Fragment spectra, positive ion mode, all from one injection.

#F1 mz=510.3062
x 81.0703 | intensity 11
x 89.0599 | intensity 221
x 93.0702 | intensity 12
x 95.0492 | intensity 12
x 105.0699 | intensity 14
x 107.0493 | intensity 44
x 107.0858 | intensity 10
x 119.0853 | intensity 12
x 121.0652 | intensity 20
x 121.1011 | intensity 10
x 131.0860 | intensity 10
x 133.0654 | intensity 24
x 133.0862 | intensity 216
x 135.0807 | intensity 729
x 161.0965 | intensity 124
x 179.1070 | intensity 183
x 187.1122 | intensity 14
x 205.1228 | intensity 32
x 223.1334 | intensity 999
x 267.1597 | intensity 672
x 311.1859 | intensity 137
C27H44NO8+; most likely C27H40O8 as [M+NH4]+. No structure assigned. Likely class: Benzene and substituted derivatives. RT = 8.4 min.
Assigned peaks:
  107.0493 C7H7O+
  135.0807 C9H11O+
  161.0965 C11H13O+
  179.1070 C11H15O2+
  223.1334 C13H19O3+
  267.1597 C15H23O4+
  311.1859 C17H27O5+
Structure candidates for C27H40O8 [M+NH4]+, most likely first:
  CC(C)(c1ccc(OCCOCCOCCO)cc1)c1ccc(OCCOCCOCCO)cc1 0.25
  CC(C)(c1ccc(OCCOCCO)cc1)c1ccc(OCCOCCOCCOCCO)cc1 (in silico) 0.08
  CCC(c1ccc(OCCOCCOCCO)cc1)c1ccc(OCCOCCOCCO)cc1 0.04
  not listed 0.63

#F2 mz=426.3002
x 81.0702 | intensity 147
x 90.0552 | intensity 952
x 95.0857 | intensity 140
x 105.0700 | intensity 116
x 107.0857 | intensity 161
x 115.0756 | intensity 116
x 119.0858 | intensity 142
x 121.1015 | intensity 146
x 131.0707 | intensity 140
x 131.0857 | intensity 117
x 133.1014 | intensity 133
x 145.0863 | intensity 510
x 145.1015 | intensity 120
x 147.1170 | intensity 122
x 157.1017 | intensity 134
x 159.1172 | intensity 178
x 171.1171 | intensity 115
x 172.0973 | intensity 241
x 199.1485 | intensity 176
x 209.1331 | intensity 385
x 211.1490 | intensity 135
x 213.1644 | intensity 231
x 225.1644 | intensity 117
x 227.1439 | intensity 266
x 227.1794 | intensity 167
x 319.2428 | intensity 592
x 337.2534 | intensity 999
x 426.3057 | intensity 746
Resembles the [M+H-2H2O]+ spectrum of Ala-DCA (CC(NC(=O)CCC(C)C1CCC2C3CCC4CC(O)CCC4(C)C3CC(O)C12C)C(=O)O, m/z 428.3159); the precursor differs by -H2. 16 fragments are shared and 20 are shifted. Ion formula C27H40NO3+. The link is tentative. RT = 8.4 min.
Assigned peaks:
  81.0702 C6H9+
  90.0552 C3H8NO2+
  95.0857 C7H11+
  105.0700 C8H9+
  107.0857 C8H11+
  119.0858 C9H11+
  121.1015 C9H13+
  131.0857 C10H11+
  145.1015 C11H13+
  147.1170 C11H15+
  157.1017 C12H13+
  159.1172 C12H15+
  171.1171 C13H15+
  172.0973 C8H14NO3+
  199.1485 C15H19+
  209.1331 C16H17+
  211.1490 C16H19+
  213.1644 C16H21+
  225.1644 C17H21+
  227.1439 C16H19O+
  227.1794 C17H23+
  319.2428 C24H31+
  337.2534 C24H33O+ loss of C3H7NO2
  426.3057 C27H40NO3+ (precursor)

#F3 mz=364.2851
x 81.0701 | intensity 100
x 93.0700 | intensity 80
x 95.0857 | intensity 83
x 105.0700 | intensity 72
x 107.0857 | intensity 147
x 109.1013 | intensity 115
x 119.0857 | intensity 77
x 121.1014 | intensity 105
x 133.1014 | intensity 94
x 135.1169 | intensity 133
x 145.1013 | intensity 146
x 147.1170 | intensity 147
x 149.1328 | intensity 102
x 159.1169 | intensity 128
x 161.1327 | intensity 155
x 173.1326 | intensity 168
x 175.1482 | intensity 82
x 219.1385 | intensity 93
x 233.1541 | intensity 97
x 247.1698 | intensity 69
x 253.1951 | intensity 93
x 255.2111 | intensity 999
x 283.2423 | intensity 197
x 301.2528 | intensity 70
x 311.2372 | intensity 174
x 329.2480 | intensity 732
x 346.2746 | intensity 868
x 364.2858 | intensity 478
The ion is C22H38NO3+. Likely class: Steroids and steroid derivatives. RT = 7.3 min.
Assigned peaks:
  81.0701 C6H9+
  93.0700 C7H9+
  95.0857 C7H11+
  105.0700 C8H9+
  107.0857 C8H11+
  109.1013 C8H13+
  119.0857 C9H11+
  121.1014 C9H13+
  135.1169 C10H15+
  145.1013 C11H13+
  147.1170 C11H15+
  149.1328 C11H17+
  159.1169 C12H15+
  161.1327 C12H17+
  173.1326 C13H17+
  175.1482 C13H19+
  219.1385 C14H19O2+
  233.1541 C15H21O2+
  247.1698 C16H23O2+
  253.1951 C19H25+
  255.2111 C19H27+
  283.2423 C21H31+ loss of CH7NO3
  301.2528 C21H33O+ loss of CH5NO2
  311.2372 C22H31O+ loss of 2 H2O + NH3
  329.2480 C22H33O2+ loss of H2O + NH3
  346.2746 C22H36NO2+ loss of H2O
  364.2858 C22H38NO3+ (precursor)

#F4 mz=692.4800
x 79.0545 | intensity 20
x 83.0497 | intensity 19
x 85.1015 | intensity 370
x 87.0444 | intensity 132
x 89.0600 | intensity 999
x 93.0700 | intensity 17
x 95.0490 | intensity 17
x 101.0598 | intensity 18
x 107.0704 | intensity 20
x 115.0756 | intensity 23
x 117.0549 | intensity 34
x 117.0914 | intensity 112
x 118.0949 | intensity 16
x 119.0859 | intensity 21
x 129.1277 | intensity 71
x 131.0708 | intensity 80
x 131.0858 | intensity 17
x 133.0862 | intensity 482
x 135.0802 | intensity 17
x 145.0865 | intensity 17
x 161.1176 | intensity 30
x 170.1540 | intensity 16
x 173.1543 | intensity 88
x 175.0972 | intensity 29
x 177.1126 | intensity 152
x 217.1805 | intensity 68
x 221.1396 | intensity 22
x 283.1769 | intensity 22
C32H70NO14+; most likely C32H66O14 as [M+NH4]+. No structure assigned. Likely class: Organooxygen compounds. RT = 8.4 min.
Assigned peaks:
  85.1015 C6H13+
  87.0444 C4H7O2+
  89.0600 C4H9O2+
  117.0914 C6H13O2+
  129.1277 C8H17O+
  131.0708 C6H11O3+
  173.1543 C10H21O2+
  177.1126 C8H17O4+
  217.1805 C12H25O3+
Structure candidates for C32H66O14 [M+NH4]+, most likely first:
  CCCCCCOCCOCCOCCOCCOCCOCCOCCOCCOCCOCCOCCOCCOCCO (in silico) 0.16
  not listed 0.84

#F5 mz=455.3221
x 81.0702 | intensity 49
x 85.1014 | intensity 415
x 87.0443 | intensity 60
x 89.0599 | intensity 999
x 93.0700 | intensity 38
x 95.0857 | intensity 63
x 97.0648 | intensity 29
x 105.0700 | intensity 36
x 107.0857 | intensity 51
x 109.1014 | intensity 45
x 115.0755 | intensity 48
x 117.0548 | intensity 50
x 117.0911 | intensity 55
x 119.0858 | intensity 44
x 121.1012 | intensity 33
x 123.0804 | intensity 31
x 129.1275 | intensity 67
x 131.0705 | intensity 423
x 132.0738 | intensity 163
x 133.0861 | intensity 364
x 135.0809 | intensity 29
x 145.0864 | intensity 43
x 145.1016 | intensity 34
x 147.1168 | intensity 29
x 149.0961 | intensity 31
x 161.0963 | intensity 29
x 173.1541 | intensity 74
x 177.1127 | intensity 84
The ion is C22H47O9+. Likely class: Organooxygen compounds. RT = 8.1 min.
Assigned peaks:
  81.0702 C6H9+
  85.1014 C6H13+
  87.0443 C4H7O2+
  89.0599 C4H9O2+
  95.0857 C7H11+
  107.0857 C8H11+
  109.1014 C8H13+
  115.0755 C6H11O2+
  117.0548 C5H9O3+
  117.0911 C6H13O2+
  119.0858 C9H11+
  129.1275 C8H17O+
  131.0705 C6H11O3+
  145.0864 C7H13O3+
  173.1541 C10H21O2+
  177.1127 C8H17O4+

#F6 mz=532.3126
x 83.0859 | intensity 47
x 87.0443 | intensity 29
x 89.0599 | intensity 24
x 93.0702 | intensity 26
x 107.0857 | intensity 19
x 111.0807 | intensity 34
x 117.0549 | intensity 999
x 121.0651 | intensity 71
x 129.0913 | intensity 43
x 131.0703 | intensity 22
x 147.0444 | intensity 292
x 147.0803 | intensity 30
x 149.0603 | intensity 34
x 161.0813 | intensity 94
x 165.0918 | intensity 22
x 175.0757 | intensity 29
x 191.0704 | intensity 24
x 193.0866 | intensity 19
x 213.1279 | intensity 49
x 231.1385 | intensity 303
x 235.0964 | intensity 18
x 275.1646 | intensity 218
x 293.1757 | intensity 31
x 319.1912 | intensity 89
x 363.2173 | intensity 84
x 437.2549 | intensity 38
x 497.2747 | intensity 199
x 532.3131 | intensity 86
C26H46NO10+; most likely C26H42O10 as [M+NH4]+. No structure assigned. RT = 8.8 min.
Assigned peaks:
  83.0859 C6H11+
  117.0549 C5H9O3+
  121.0651 C8H9O+
  129.0913 C7H13O2+
  147.0444 C9H7O2+
  161.0813 C7H13O4+
  213.1279 C15H17O+
  231.1385 C15H19O2+
  275.1646 C17H23O3+
  497.2747 C26H41O9+ loss of H2O + NH3
  532.3131 C26H46NO10+ (precursor)

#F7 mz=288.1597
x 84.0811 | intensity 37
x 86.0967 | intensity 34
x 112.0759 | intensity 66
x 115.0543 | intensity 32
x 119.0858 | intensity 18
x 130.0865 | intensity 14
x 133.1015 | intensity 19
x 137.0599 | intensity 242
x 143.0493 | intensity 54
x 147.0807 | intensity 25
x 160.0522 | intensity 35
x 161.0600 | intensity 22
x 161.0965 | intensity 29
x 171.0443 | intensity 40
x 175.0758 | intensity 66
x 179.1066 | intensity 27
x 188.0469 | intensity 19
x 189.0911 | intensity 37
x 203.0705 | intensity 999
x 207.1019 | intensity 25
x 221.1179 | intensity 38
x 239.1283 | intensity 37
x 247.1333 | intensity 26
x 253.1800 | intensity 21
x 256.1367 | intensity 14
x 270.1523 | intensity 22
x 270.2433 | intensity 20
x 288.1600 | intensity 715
The ion is C17H22NO3+. Likely class: Phenols. RT = 8.5 min.
Assigned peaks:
  112.0759 C6H10NO+
  137.0599 C8H9O2+
  143.0493 C10H7O+
  171.0443 C11H7O2+
  175.0758 C11H11O2+
  203.0705 C12H11O3+ loss of C5H11N
  288.1600 C17H22NO3+ (precursor)

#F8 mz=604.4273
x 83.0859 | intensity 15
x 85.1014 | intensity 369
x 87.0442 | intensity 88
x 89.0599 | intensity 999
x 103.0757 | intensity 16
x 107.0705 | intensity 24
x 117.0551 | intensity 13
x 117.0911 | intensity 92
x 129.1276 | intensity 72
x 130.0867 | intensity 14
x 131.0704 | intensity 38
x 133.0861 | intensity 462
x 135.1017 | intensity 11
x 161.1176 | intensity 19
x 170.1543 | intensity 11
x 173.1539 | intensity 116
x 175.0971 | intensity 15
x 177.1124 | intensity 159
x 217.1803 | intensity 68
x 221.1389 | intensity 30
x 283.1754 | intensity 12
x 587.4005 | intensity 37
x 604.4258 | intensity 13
C28H62NO12+; most likely C28H58O12 as [M+NH4]+. No structure assigned. Likely class: Organooxygen compounds. RT = 8.3 min.
Assigned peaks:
  85.1014 C6H13+
  87.0442 C4H7O2+
  89.0599 C4H9O2+
  117.0911 C6H13O2+
  129.1276 C8H17O+
  173.1539 C10H21O2+
  177.1124 C8H17O4+
  217.1803 C12H25O3+
  604.4258 C28H62NO12+ (precursor)
Structure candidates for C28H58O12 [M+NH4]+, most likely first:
  CCCCCCOCCOCCOCCOCCOCCOCCOCCOCCOCCOCCOCCO 0.49
  CCC(C)CCOCCOCCOCCOCCOCCOCCOCCOCCOCCOCCOCCO (in silico) 0.04
  not listed 0.47

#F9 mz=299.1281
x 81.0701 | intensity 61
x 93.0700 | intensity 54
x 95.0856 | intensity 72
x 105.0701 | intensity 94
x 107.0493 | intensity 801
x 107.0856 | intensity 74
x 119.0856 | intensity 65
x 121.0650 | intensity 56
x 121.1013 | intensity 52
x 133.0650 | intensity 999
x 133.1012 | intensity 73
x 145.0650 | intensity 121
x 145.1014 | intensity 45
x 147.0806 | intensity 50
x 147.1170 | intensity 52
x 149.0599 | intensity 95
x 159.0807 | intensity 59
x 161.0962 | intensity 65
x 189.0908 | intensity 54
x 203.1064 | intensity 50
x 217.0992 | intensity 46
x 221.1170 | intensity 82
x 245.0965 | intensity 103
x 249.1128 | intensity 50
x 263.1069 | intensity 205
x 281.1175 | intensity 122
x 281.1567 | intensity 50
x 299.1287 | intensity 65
C18H18O4, [M+H]+: Enterolactone or an isomer (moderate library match). C1OC(=O)C(Cc2cccc(O)c2)C1Cc1cccc(O)c1. (Lignans, neolignans and related compounds / Furanoid lignans). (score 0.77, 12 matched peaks). RT = 7.4 min.
Assigned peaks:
  105.0701 C8H9+
  107.0493 C7H7O+
  121.0650 C8H9O+
  133.0650 C9H9O+
  145.0650 C10H9O+
  147.0806 C10H11O+
  149.0599 C9H9O2+
  159.0807 C11H11O+
  245.0965 C18H13O+ loss of 3 H2O
  263.1069 C18H15O2+ loss of 2 H2O
  281.1175 C18H17O3+ loss of H2O
  299.1287 C18H19O4+ (precursor)

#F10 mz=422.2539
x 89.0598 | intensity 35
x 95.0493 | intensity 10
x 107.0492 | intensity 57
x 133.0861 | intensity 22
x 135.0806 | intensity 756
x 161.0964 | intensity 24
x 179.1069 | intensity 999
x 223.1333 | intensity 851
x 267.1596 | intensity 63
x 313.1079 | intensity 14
The ion is C23H36NO6+. Likely class: Benzene and substituted derivatives. RT = 8.3 min.
Assigned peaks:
  107.0492 C7H7O+
  135.0806 C9H11O+
  179.1069 C11H15O2+
  223.1333 C13H19O3+
  267.1596 C15H23O4+

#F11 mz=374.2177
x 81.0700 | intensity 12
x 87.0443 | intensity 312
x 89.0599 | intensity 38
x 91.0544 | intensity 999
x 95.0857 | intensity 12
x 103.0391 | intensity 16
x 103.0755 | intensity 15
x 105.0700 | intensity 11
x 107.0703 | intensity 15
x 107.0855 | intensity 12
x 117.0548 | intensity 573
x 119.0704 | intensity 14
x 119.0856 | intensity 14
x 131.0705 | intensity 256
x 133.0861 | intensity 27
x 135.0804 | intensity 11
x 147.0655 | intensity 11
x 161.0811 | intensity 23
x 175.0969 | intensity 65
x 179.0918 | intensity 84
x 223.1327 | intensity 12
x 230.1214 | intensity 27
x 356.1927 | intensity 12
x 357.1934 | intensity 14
C18H32NO7+; most likely C18H28O7 as [M+NH4]+. No structure assigned. RT = 7.7 min.
Assigned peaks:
  87.0443 C4H7O2+
  91.0544 C7H7+
  117.0548 C5H9O3+
  131.0705 C6H11O3+
  175.0969 C8H15O4+
  179.0918 C7H15O5+
Structure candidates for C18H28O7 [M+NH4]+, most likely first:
  COC(=O)COCCOCCOCCOCCOCc1ccccc1 0.17
  O=C(CCOCCOCCOCCOCCO)OCc1ccccc1 0.16
  O=C(O)CCOCCOCCOCCOCCOCc1ccccc1 0.12
  not listed 0.55

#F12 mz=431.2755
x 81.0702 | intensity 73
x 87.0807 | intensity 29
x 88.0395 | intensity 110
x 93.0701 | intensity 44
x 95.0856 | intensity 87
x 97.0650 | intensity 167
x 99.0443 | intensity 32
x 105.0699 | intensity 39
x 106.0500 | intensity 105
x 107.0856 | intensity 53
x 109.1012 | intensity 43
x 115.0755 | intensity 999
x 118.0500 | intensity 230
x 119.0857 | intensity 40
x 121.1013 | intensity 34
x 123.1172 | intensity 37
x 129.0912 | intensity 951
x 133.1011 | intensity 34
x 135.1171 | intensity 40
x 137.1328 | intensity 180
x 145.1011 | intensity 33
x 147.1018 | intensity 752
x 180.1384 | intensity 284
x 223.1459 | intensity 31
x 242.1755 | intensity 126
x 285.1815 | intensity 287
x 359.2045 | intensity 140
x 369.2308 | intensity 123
C21H39N2O7+; most likely C21H38N2O7 as [M+H]+. No structure assigned. RT = 8.3 min.
Assigned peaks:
  81.0702 C6H9+
  88.0395 C3H6NO2+
  93.0701 C7H9+
  95.0856 C7H11+
  97.0650 C6H9O+
  106.0500 C3H8NO3+
  107.0856 C8H11+
  109.1012 C8H13+
  115.0755 C6H11O2+
  118.0500 C4H8NO3+
  119.0857 C9H11+
  129.0912 C7H13O2+
  135.1171 C10H15+
  137.1328 C10H17+
  147.1018 C7H15O3+
  180.1384 C11H18NO+
  242.1755 C13H24NO3+
  285.1815 C14H25N2O4+

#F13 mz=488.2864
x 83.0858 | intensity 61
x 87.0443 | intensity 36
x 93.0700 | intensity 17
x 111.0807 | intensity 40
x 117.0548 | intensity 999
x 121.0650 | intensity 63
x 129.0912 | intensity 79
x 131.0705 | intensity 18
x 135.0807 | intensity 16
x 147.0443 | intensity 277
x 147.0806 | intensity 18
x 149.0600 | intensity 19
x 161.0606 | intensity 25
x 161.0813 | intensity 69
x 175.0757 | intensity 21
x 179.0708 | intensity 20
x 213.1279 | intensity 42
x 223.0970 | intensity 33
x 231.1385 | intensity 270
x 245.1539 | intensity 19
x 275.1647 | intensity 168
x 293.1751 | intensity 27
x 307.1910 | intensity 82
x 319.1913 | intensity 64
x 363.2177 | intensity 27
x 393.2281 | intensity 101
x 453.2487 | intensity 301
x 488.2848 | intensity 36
C24H42NO9+; most likely C24H38O9 as [M+NH4]+. No structure assigned. RT = 8.8 min.
Assigned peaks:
  83.0858 C6H11+
  111.0807 C7H11O+
  117.0548 C5H9O3+
  121.0650 C8H9O+
  129.0912 C7H13O2+
  147.0443 C9H7O2+
  161.0813 C7H13O4+
  213.1279 C15H17O+
  231.1385 C15H19O2+
  307.1910 C18H27O4+
  393.2281 C22H33O6+ loss of C2H9NO3
  453.2487 C24H37O8+ loss of H2O + NH3
  488.2848 C24H42NO9+ (precursor)

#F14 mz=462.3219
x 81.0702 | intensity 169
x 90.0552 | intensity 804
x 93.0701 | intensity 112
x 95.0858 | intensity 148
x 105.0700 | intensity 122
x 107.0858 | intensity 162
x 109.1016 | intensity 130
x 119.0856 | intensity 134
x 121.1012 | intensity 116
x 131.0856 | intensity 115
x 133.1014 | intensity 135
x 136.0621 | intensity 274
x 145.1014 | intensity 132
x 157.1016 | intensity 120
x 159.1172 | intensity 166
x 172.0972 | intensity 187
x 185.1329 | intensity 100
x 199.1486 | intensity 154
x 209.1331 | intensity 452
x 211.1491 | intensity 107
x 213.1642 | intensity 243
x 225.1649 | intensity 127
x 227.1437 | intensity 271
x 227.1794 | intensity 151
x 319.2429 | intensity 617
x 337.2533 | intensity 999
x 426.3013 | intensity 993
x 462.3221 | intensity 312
Level 2: Ala-CA | C27H45NO6 | [M+H-H2O]+ | CC(NC(=O)CCC(C)C1CCC2C3C(O)CC4CC(O)CCC4(C)C3CC(O)C12C)C(=O)O. RT = 8.4 min.
Assigned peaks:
  81.0702 C6H9+
  90.0552 C3H8NO2+
  105.0700 C8H9+
  107.0858 C8H11+
  119.0856 C9H11+
  131.0856 C10H11+
  145.1014 C11H13+
  157.1016 C12H13+
  159.1172 C12H15+
  172.0972 C8H14NO3+ from *C(C)CCC(=O)NC(C)C(=O)O
  185.1329 C14H17+
  199.1486 C15H19+
  209.1331 C16H17+
  211.1491 C16H19+
  213.1642 C16H21+
  225.1649 C17H21+
  227.1437 C16H19O+
  227.1794 C17H23+
  319.2429 C24H31+
  337.2533 C24H33O+
  426.3013 C27H40NO3+ loss of 2 H2O
  462.3221 C27H44NO5+ (precursor)

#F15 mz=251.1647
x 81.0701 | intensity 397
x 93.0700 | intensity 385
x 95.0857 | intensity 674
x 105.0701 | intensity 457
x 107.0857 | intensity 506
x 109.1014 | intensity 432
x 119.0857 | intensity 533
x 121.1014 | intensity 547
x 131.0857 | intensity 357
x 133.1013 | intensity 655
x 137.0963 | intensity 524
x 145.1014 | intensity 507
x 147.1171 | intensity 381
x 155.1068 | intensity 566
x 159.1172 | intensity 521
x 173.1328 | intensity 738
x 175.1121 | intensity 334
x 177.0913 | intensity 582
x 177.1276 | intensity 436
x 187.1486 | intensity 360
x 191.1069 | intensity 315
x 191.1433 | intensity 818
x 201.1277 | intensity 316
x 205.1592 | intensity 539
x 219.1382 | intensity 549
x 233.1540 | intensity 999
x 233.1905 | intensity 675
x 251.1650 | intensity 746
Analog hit: Rupestonic acid | C=C(C(=O)O)C1CCC(C)C2CC(=O)C(C)=C2C1 | [M+H]+ | delta +2.0157 | +H2. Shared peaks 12, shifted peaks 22. So [M+H]+ of C15H22O3. The formula is firmer than the structure. RT = 8.7 min.
Assigned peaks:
  81.0701 C6H9+
  93.0700 C7H9+
  95.0857 C7H11+
  105.0701 C8H9+
  107.0857 C8H11+
  109.1014 C8H13+
  119.0857 C9H11+
  121.1014 C9H13+
  131.0857 C10H11+
  137.0963 C9H13O+
  145.1014 C11H13+
  147.1171 C11H15+
  155.1068 C9H15O2+ loss of C6H8O
  159.1172 C12H15+ loss of C3H8O3
  173.1328 C13H17+ loss of C2H6O3
  175.1121 C12H15O+ loss of C3H8O2
  177.0913 C11H13O2+ loss of C4H10O
  177.1276 C12H17O+ loss of C3H6O2
  187.1486 C14H19+ loss of CH2O2 + H2O
  191.1069 C12H15O2+ loss of C3H8O
  191.1433 C13H19O+ loss of C2H4O2
  205.1592 C14H21O+ loss of CH2O2
  233.1540 C15H21O2+ loss of H2O
  251.1650 C15H23O3+ (precursor)

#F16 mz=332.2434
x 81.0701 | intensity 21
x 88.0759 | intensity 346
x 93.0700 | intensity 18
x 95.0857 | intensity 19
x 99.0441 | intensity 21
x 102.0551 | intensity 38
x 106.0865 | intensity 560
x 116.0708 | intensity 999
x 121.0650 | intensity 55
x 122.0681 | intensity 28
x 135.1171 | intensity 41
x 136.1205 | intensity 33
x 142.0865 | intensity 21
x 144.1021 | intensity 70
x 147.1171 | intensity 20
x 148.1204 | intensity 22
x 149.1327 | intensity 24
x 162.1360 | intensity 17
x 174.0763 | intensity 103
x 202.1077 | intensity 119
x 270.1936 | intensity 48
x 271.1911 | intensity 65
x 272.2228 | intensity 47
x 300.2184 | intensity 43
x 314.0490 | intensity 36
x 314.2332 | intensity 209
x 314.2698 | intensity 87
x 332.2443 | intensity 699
C17H34NO5+; most likely C17H33NO5 as [M+H]+. No structure assigned. RT = 7.7 min.
Assigned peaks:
  88.0759 C4H10NO+
  106.0865 C4H12NO2+
  116.0708 C5H10NO2+
  121.0650 C8H9O+
  135.1171 C10H15+
  144.1021 C7H14NO2+
  174.0763 C7H12NO4+
  202.1077 C9H16NO4+
  271.1911 C15H27O4+ loss of C2H7NO
  272.2228 C15H30NO3+ loss of C2H4O2
  300.2184 C16H30NO4+ loss of CH4O
  314.2332 C17H32NO4+ loss of H2O
  332.2443 C17H34NO5+ (precursor)

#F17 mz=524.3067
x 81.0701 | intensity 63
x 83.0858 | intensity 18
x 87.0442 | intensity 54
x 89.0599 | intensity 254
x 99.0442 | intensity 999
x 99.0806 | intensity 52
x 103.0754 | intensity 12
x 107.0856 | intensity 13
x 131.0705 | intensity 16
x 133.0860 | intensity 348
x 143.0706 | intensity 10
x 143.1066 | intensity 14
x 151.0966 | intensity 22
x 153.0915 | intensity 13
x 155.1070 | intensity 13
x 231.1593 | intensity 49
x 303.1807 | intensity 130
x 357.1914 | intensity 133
C24H46NO11+; most likely C24H42O11 as [M+NH4]+. No structure assigned. Likely class: Organooxygen compounds. RT = 8.2 min.
Assigned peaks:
  81.0701 C6H9+
  87.0442 C4H7O2+
  89.0599 C4H9O2+
  99.0442 C5H7O2+
  99.0806 C6H11O+
  231.1593 C12H23O4+
  303.1807 C15H27O6+

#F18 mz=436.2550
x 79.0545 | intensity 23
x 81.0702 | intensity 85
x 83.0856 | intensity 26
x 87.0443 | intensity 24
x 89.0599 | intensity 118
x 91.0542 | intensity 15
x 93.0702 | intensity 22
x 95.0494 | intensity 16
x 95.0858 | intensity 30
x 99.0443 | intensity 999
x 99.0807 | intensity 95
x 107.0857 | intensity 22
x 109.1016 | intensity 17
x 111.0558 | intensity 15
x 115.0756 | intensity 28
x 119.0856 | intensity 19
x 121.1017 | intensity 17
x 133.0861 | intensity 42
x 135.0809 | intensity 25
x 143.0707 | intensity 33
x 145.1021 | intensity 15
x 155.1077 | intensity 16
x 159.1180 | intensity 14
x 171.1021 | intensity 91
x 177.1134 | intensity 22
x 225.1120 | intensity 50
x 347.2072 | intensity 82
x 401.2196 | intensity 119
C20H38NO9+; most likely C20H34O9 as [M+NH4]+. No structure assigned. RT = 7.9 min.
Assigned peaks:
  81.0702 C6H9+
  89.0599 C4H9O2+
  99.0443 C5H7O2+
  99.0807 C6H11O+
  171.1021 C9H15O3+
  225.1120 C12H17O4+
  347.2072 C17H31O7+ loss of C3H7NO2

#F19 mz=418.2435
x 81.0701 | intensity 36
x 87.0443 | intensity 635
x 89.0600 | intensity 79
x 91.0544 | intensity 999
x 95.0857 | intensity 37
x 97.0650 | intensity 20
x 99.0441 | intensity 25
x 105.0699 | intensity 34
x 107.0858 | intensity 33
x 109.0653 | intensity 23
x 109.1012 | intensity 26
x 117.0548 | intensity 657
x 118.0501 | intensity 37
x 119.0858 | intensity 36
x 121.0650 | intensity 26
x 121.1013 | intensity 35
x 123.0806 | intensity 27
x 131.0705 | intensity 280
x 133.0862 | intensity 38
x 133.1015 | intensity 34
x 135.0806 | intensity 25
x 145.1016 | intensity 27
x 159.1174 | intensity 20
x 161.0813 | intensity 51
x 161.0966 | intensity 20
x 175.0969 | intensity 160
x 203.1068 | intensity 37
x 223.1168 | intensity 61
C20H36NO8+; most likely C20H32O8 as [M+NH4]+. No structure assigned. Likely class: Benzene and substituted derivatives. RT = 7.8 min.
Assigned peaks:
  87.0443 C4H7O2+
  89.0600 C4H9O2+
  91.0544 C7H7+
  117.0548 C5H9O3+
  131.0705 C6H11O3+
  161.0813 C7H13O4+
  175.0969 C8H15O4+
Structure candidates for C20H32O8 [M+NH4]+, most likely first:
  O=C(O)CCOCCOCCOCCOCCOCCOCc1ccccc1 0.23
  O=C(CCOCCOCCOCCOCCOCCO)OCc1ccccc1 0.13
  not listed 0.64

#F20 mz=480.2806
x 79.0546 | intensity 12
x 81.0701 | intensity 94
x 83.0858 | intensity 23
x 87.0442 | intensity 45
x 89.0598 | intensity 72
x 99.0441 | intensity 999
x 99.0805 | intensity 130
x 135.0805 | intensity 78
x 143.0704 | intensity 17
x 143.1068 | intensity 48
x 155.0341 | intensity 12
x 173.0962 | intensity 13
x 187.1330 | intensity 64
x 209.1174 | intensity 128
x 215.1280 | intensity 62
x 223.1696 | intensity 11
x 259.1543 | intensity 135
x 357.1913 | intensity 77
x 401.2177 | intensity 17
C22H42NO10+; most likely C22H38O10 as [M+NH4]+. No structure assigned. RT = 8.1 min.
Assigned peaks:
  81.0701 C6H9+
  87.0442 C4H7O2+
  89.0598 C4H9O2+
  99.0441 C5H7O2+
  99.0805 C6H11O+
  135.0805 C9H11O+
  143.1068 C8H15O2+
  187.1330 C10H19O3+
  209.1174 C12H17O3+
  215.1280 C11H19O4+
  259.1543 C13H23O5+

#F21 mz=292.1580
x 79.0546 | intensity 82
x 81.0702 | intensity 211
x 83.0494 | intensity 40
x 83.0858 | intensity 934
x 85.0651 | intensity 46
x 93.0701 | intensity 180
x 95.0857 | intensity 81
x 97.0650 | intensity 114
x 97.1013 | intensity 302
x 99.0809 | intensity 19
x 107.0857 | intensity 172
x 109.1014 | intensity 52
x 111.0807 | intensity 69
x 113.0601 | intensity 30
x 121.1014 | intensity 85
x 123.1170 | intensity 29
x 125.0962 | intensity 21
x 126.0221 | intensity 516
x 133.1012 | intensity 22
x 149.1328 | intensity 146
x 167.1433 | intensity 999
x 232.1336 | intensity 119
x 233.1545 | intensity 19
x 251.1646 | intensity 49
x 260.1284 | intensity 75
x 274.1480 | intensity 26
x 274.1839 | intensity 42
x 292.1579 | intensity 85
C13H26NO4S+; most likely C13H25NO4S as [M+H]+. No structure assigned. RT = 7.8 min.
Assigned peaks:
  79.0546 C6H7+
  81.0702 C6H9+
  83.0494 C5H7O+
  83.0858 C6H11+
  85.0651 C5H9O+
  93.0701 C7H9+
  95.0857 C7H11+
  97.0650 C6H9O+
  97.1013 C7H13+
  107.0857 C8H11+
  109.1014 C8H13+
  111.0807 C7H11O+
  121.1014 C9H13+
  126.0221 C2H8NO3S+
  149.1328 C11H17+
  167.1433 C11H19O+
  292.1579 C13H26NO4S+ (precursor)

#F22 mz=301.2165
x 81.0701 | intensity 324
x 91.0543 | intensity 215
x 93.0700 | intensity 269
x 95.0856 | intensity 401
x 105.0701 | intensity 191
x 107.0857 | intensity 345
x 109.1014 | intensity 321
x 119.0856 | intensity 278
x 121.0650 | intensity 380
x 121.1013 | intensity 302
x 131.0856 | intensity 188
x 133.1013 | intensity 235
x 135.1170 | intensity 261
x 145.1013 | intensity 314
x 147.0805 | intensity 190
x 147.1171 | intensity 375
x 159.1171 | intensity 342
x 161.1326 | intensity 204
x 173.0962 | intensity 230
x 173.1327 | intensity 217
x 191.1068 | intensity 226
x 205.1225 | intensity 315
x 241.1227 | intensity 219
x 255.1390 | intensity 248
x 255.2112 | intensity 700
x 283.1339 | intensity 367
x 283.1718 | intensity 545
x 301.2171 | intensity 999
The ion is C20H29O2+. RT = 8.3 min.
Assigned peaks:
  81.0701 C6H9+
  91.0543 C7H7+
  93.0700 C7H9+
  95.0856 C7H11+
  105.0701 C8H9+
  107.0857 C8H11+
  109.1014 C8H13+
  119.0856 C9H11+
  121.0650 C8H9O+
  121.1013 C9H13+
  131.0856 C10H11+
  135.1170 C10H15+
  145.1013 C11H13+
  147.0805 C10H11O+
  147.1171 C11H15+
  159.1171 C12H15+
  161.1326 C12H17+
  173.0962 C12H13O+
  173.1327 C13H17+
  191.1068 C12H15O2+
  205.1225 C13H17O2+ loss of C7H12
  255.2112 C19H27+ loss of CH2O2
  301.2171 C20H29O2+ (precursor)

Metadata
Source given for the study: environmental samples
Acquired on: Q Exactive
Preparation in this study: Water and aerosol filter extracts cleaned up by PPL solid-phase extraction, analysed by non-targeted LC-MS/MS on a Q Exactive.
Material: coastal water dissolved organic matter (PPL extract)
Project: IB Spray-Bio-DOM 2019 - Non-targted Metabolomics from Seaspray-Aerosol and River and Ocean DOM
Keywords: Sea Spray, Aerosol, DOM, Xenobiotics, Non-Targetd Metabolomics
